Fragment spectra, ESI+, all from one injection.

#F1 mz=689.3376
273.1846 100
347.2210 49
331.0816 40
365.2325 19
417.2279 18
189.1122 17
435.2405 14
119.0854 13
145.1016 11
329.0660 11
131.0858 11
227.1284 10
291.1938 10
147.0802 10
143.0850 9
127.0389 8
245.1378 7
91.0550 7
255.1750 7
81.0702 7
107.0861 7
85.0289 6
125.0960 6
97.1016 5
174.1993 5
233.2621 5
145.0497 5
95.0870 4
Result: Ion formula C33H53O15+; adduct and structure open. (p = 0.96). It comes off at 328 s.
Assigned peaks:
81.0702 C6H9+
85.0289 C4H5O2+
91.0550 C7H7+
97.1016 C7H13+
107.0861 C8H11+
119.0854 C9H11+
125.0960 C8H13O+
127.0389 C6H7O3+
131.0858 C10H11+
143.0850 C11H11+
145.0497 C6H9O4+
145.1016 C11H13+
147.0802 C10H11O+
189.1122 C9H17O4+
227.1284 C12H19O4+
245.1378 C12H21O5+
255.1750 C18H23O+
273.1846 C18H25O2+
329.0660 C17H13O7+
331.0816 C17H15O7+
347.2210 C21H31O4+
365.2325 C21H33O5+
417.2279 C24H33O6+
435.2405 C24H35O7+

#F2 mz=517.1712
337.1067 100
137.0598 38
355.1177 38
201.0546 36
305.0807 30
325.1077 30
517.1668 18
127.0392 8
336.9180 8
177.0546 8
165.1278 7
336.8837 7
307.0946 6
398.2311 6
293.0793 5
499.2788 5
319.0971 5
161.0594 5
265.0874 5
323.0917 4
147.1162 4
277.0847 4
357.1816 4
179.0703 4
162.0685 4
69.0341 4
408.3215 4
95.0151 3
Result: Ion formula C26H29O11+; adduct and structure open. Likely class: 2-arylbenzofuran flavonoids. (p = 0.99). It comes off at 325 s.
Assigned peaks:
69.0341 C4H5O+
127.0392 C6H7O3+
137.0598 C8H9O2+
147.1162 C11H15+
161.0594 C10H9O2+
165.1278 C11H17O+
177.0546 C10H9O3+
179.0703 C10H11O3+
201.0546 C12H9O3+
265.0874 C17H13O3+
305.0807 C19H13O4+
319.0971 C20H15O4+
323.0917 C19H15O5+
325.1077 C19H17O5+
337.1067 C20H17O5+
355.1177 C20H19O6+
517.1668 precursor

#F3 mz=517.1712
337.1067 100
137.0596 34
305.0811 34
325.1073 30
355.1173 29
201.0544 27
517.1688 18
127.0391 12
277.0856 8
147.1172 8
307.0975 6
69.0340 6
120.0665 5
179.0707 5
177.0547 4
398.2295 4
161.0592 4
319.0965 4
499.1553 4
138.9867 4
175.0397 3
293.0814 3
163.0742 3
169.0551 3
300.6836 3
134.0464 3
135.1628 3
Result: Ion formula C26H29O11+; adduct and structure open. Likely class: 2-arylbenzofuran flavonoids. (p = 0.99). It comes off at 323 s.
Assigned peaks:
69.0340 C4H5O+
127.0391 C6H7O3+
137.0596 C8H9O2+
147.1172 C11H15+
177.0547 C10H9O3+
179.0707 C10H11O3+
201.0544 C12H9O3+
277.0856 C18H13O3+
305.0811 C19H13O4+
307.0975 C19H15O4+
325.1073 C19H17O5+
337.1067 C20H17O5+
355.1173 C20H19O6+
517.1688 precursor

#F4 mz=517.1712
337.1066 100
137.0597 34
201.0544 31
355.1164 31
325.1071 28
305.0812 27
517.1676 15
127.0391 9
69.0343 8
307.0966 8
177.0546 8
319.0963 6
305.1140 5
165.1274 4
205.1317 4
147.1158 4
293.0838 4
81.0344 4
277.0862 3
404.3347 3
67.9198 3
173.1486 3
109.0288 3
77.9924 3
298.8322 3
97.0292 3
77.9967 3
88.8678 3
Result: Ion formula C26H29O11+; adduct and structure open. (p = 0.99). It comes off at 322 s.
Assigned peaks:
69.0343 C4H5O+
127.0391 C6H7O3+
137.0597 C8H9O2+
165.1274 C11H17O+
177.0546 C10H9O3+
201.0544 C12H9O3+
305.0812 C19H13O4+
307.0966 C19H15O4+
319.0963 C20H15O4+
325.1071 C19H17O5+
337.1066 C20H17O5+
517.1676 precursor

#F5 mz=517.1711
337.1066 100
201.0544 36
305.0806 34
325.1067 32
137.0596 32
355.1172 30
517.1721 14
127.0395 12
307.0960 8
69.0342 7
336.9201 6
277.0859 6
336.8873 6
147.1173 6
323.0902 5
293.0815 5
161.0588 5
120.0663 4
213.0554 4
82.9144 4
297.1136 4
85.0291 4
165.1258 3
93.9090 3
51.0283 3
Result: Ion formula C26H29O11+; adduct and structure open. (p = 0.99). It comes off at 324 s.
Assigned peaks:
69.0342 C4H5O+
127.0395 C6H7O3+
137.0596 C8H9O2+
147.1173 C11H15+
201.0544 C12H9O3+
277.0859 C18H13O3+
293.0815 C18H13O4+
305.0806 C19H13O4+
307.0960 C19H15O4+
325.1067 C19H17O5+
337.1066 C20H17O5+
355.1172 C20H19O6+
517.1721 precursor

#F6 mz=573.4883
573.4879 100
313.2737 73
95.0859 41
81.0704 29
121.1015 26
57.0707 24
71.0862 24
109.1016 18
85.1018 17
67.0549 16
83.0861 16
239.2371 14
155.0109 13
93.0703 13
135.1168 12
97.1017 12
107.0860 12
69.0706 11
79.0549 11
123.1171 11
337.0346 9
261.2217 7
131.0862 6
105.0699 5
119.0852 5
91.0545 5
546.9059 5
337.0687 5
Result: Ion formula probably C37H65O4+. (p = 0.88). It comes off at 372 s.
Assigned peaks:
57.0707 C4H9+
67.0549 C5H7+
69.0706 C5H9+
71.0862 C5H11+
79.0549 C6H7+
81.0704 C6H9+
83.0861 C6H11+
85.1018 C6H13+
91.0545 C7H7+
93.0703 C7H9+
95.0859 C7H11+
97.1017 C7H13+
105.0699 C8H9+
107.0860 C8H11+
109.1016 C8H13+
119.0852 C9H11+
121.1015 C9H13+
123.1171 C9H15+
131.0862 C10H11+
135.1168 C10H15+
239.2371 C16H31O+
261.2217 C18H29O+
313.2737 C19H37O3+
573.4879 precursor

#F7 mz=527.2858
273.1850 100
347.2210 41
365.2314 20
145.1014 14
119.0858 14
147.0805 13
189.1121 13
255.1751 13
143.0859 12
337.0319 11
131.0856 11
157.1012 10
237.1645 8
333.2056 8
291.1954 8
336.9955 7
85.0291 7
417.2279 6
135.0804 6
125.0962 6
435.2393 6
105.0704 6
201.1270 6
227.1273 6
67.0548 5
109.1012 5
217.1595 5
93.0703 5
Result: Ion formula C27H43O10+; adduct and structure open. (p = 0.93). It comes off at 350 s.
Assigned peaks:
67.0548 C5H7+
85.0291 C4H5O2+
93.0703 C7H9+
105.0704 C8H9+
109.1012 C8H13+
119.0858 C9H11+
125.0962 C8H13O+
131.0856 C10H11+
135.0804 C9H11O+
143.0859 C11H11+
145.1014 C11H13+
147.0805 C10H11O+
157.1012 C12H13+
189.1121 C9H17O4+
201.1270 C14H17O+
217.1595 C15H21O+
227.1273 C12H19O4+
237.1645 C18H21+
255.1751 C18H23O+
273.1850 C18H25O2+
291.1954 C18H27O3+
333.2056 C20H29O4+
347.2210 C21H31O4+
365.2314 C21H33O5+
417.2279 C24H33O6+
435.2393 C24H35O7+

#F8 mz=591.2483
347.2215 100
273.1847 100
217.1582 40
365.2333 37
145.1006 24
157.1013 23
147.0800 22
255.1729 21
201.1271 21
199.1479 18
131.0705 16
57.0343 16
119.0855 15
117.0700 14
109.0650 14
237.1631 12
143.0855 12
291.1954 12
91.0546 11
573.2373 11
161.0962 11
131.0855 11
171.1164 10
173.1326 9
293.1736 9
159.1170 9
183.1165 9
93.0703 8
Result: Best formula C29H31FN8O5 as [M+H]+; not identified further. It comes off at 336 s.
Assigned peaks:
57.0343 C3H5O+
91.0546 C7H7+
109.0650 C7H9O+
117.0700 C9H9+
119.0855 C9H11+
131.0705 C6H11O3+
131.0855 C10H11+
143.0855 C11H11+
145.1006 C11H13+
157.1013 C12H13+
159.1170 C12H15+
161.0962 C11H13O+
171.1164 C13H15+
173.1326 C13H17+
183.1165 C14H15+
199.1479 C15H19+
237.1631 C18H21+
573.2373 C29H30FN8O4+

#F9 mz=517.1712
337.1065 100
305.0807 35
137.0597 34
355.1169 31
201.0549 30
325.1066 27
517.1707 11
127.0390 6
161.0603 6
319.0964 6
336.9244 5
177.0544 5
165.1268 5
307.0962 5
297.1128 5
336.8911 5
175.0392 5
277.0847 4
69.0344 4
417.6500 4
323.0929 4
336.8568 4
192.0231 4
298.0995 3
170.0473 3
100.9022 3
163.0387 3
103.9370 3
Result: Ion formula C26H29O11+; adduct and structure open. (p = 0.99). It comes off at 319 s.
Assigned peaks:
69.0344 C4H5O+
127.0390 C6H7O3+
137.0597 C8H9O2+
161.0603 C10H9O2+
165.1268 C11H17O+
175.0392 C10H7O3+
177.0544 C10H9O3+
201.0549 C12H9O3+
297.1128 C18H17O4+
305.0807 C19H13O4+
307.0962 C19H15O4+
319.0964 C20H15O4+
325.1066 C19H17O5+
337.1065 C20H17O5+
355.1169 C20H19O6+
517.1707 precursor

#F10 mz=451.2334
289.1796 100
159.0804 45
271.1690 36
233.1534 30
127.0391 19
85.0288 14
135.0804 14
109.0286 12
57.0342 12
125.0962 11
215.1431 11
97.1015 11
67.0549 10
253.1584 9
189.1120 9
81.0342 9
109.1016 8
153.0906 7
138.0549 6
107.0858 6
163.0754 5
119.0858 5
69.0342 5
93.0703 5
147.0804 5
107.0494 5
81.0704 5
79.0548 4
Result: Ion formula C24H35O8+; adduct and structure open. (p = 0.94). It comes off at 335 s.
Assigned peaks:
57.0342 C3H5O+
67.0549 C5H7+
69.0342 C4H5O+
79.0548 C6H7+
81.0342 C5H5O+
81.0704 C6H9+
85.0288 C4H5O2+
93.0703 C7H9+
97.1015 C7H13+
107.0494 C7H7O+
107.0858 C8H11+
109.0286 C6H5O2+
109.1016 C8H13+
119.0858 C9H11+
125.0962 C8H13O+
127.0391 C6H7O3+
135.0804 C9H11O+
147.0804 C10H11O+
153.0906 C9H13O2+
159.0804 C11H11O+
163.0754 C10H11O2+
189.1120 C9H17O4+
215.1431 C15H19O+
233.1534 C15H21O2+
253.1584 C18H21O+
271.1690 C18H23O2+
289.1796 C18H25O3+

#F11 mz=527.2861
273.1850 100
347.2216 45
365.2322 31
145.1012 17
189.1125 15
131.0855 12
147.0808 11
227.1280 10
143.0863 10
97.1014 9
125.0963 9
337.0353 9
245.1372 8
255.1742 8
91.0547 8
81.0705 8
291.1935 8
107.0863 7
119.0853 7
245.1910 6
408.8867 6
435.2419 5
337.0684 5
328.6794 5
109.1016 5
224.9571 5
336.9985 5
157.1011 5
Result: Ion formula C27H43O10+; adduct and structure open. (p = 0.93). It comes off at 349 s.
Assigned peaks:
81.0705 C6H9+
91.0547 C7H7+
97.1014 C7H13+
107.0863 C8H11+
109.1016 C8H13+
119.0853 C9H11+
125.0963 C8H13O+
131.0855 C10H11+
143.0863 C11H11+
145.1012 C11H13+
147.0808 C10H11O+
157.1011 C12H13+
189.1125 C9H17O4+
227.1280 C12H19O4+
245.1910 C17H25O+
255.1742 C18H23O+
273.1850 C18H25O2+
347.2216 C21H31O4+
365.2322 C21H33O5+

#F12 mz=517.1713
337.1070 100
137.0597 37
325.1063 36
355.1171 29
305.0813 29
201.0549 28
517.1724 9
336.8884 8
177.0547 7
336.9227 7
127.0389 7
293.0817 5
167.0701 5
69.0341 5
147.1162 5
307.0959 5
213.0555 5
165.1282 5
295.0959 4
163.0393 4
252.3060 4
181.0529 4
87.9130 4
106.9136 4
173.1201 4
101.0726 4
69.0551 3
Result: Ion formula C26H29O11+; adduct and structure open. Likely class: 2-arylbenzofuran flavonoids. (p = 0.99). It comes off at 327 s.
Assigned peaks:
69.0341 C4H5O+
127.0389 C6H7O3+
137.0597 C8H9O2+
147.1162 C11H15+
163.0393 C9H7O3+
165.1282 C11H17O+
167.0701 C9H11O3+
177.0547 C10H9O3+
201.0549 C12H9O3+
213.0555 C13H9O3+
293.0817 C18H13O4+
295.0959 C18H15O4+
305.0813 C19H13O4+
307.0959 C19H15O4+
325.1063 C19H17O5+
337.1070 C20H17O5+
355.1171 C20H19O6+
517.1724 precursor

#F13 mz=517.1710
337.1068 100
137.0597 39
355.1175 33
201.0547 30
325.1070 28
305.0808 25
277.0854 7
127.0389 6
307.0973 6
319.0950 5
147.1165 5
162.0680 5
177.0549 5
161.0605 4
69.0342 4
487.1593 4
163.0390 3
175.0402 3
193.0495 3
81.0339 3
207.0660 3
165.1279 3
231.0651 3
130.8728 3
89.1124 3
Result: Ion formula C26H29O11+; adduct and structure open. Likely class: 2-arylbenzofuran flavonoids. (p = 0.99). It comes off at 318 s.
Assigned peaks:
69.0342 C4H5O+
127.0389 C6H7O3+
137.0597 C8H9O2+
147.1165 C11H15+
161.0605 C10H9O2+
177.0549 C10H9O3+
201.0547 C12H9O3+
277.0854 C18H13O3+
305.0808 C19H13O4+
307.0973 C19H15O4+
325.1070 C19H17O5+
337.1068 C20H17O5+
355.1175 C20H19O6+

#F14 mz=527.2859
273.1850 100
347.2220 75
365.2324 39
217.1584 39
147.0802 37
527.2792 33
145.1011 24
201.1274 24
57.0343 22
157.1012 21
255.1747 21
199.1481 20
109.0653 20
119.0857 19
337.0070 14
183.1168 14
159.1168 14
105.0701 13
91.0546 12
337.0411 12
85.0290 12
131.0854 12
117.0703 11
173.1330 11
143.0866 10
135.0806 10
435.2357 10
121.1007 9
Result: Ion formula C27H43O10+; adduct and structure open. (p = 0.93). It comes off at 351 s.
Assigned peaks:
57.0343 C3H5O+
85.0290 C4H5O2+
91.0546 C7H7+
105.0701 C8H9+
109.0653 C7H9O+
117.0703 C9H9+
119.0857 C9H11+
121.1007 C9H13+
131.0854 C10H11+
135.0806 C9H11O+
143.0866 C11H11+
145.1011 C11H13+
147.0802 C10H11O+
157.1012 C12H13+
159.1168 C12H15+
173.1330 C13H17+
183.1168 C14H15+
199.1481 C15H19+
201.1274 C14H17O+
217.1584 C15H21O+
255.1747 C18H23O+
273.1850 C18H25O2+
347.2220 C21H31O4+
365.2324 C21H33O5+

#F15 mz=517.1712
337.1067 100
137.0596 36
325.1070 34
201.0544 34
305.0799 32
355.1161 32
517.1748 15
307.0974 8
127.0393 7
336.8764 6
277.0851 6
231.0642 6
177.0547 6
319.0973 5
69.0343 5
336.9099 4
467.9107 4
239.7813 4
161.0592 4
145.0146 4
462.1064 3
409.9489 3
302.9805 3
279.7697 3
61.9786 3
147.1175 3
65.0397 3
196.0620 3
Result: Ion formula C26H29O11+; adduct and structure open. (p = 0.99). It comes off at 320 s.
Assigned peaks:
69.0343 C4H5O+
127.0393 C6H7O3+
137.0596 C8H9O2+
177.0547 C10H9O3+
201.0544 C12H9O3+
307.0974 C19H15O4+
319.0973 C20H15O4+
325.1070 C19H17O5+
337.1067 C20H17O5+
517.1748 precursor

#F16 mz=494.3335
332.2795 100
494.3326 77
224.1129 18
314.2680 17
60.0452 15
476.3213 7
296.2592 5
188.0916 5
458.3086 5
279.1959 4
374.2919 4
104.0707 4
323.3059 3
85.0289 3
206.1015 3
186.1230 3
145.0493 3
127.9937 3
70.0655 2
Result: Ion C24H48NO9+, likely [M+H]+ of C24H47NO9; structure open. Likely class: Fatty Acyls. (p = 0.95). It comes off at 366 s.
Assigned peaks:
60.0452 C2H6NO+
188.0916 C8H14NO4+
224.1129 C8H18NO6+
296.2592 C18H34NO2+
332.2795 C18H38NO4+
476.3213 C24H46NO8+
494.3326 precursor

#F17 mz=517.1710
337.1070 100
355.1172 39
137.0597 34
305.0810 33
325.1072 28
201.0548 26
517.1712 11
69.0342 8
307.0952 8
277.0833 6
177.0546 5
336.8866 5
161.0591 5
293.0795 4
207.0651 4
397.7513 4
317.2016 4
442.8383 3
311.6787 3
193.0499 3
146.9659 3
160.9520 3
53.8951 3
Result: Ion formula C26H29O11+; adduct and structure open. (p = 0.99). It comes off at 321 s.
Assigned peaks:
69.0342 C4H5O+
137.0597 C8H9O2+
177.0546 C10H9O3+
201.0548 C12H9O3+
305.0810 C19H13O4+
325.1072 C19H17O5+
337.1070 C20H17O5+
355.1172 C20H19O6+
517.1712 precursor

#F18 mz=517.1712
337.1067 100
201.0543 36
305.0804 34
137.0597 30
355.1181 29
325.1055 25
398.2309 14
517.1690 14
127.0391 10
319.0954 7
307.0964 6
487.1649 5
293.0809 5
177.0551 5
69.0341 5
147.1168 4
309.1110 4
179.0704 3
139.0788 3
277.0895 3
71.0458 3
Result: Ion formula C26H29O11+; adduct and structure open. (p = 0.99). It comes off at 326 s.
Assigned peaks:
69.0341 C4H5O+
127.0391 C6H7O3+
137.0597 C8H9O2+
177.0551 C10H9O3+
201.0543 C12H9O3+
293.0809 C18H13O4+
305.0804 C19H13O4+
307.0964 C19H15O4+
337.1067 C20H17O5+
355.1181 C20H19O6+
517.1690 precursor

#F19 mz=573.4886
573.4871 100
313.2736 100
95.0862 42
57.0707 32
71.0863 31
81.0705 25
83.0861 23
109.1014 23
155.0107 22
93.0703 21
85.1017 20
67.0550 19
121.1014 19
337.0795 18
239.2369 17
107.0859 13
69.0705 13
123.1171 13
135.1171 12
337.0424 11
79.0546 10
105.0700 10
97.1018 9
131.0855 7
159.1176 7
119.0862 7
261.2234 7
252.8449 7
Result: Ion formula probably C37H65O4+. (p = 0.88). It comes off at 368 s.
Assigned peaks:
57.0707 C4H9+
67.0550 C5H7+
69.0705 C5H9+
71.0863 C5H11+
79.0546 C6H7+
81.0705 C6H9+
83.0861 C6H11+
85.1017 C6H13+
93.0703 C7H9+
95.0862 C7H11+
97.1018 C7H13+
105.0700 C8H9+
107.0859 C8H11+
109.1014 C8H13+
119.0862 C9H11+
121.1014 C9H13+
123.1171 C9H15+
131.0855 C10H11+
135.1171 C10H15+
159.1176 C12H15+
239.2369 C16H31O+
313.2736 C19H37O3+
573.4871 precursor

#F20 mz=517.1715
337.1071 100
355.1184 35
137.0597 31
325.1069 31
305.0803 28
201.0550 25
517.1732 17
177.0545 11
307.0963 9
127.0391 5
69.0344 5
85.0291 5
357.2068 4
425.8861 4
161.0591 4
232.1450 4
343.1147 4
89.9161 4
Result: Ion formula C26H29O11+; adduct and structure open. (p = 0.99). It comes off at 328 s.
Assigned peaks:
69.0344 C4H5O+
85.0291 C4H5O2+
127.0391 C6H7O3+
137.0597 C8H9O2+
177.0545 C10H9O3+
201.0550 C12H9O3+
305.0803 C19H13O4+
307.0963 C19H15O4+
325.1069 C19H17O5+
337.1071 C20H17O5+
355.1184 C20H19O6+
517.1732 precursor

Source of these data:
Organism or sample type: Lathyrus latifolius
MS platform: Orbitrap Fusion
Run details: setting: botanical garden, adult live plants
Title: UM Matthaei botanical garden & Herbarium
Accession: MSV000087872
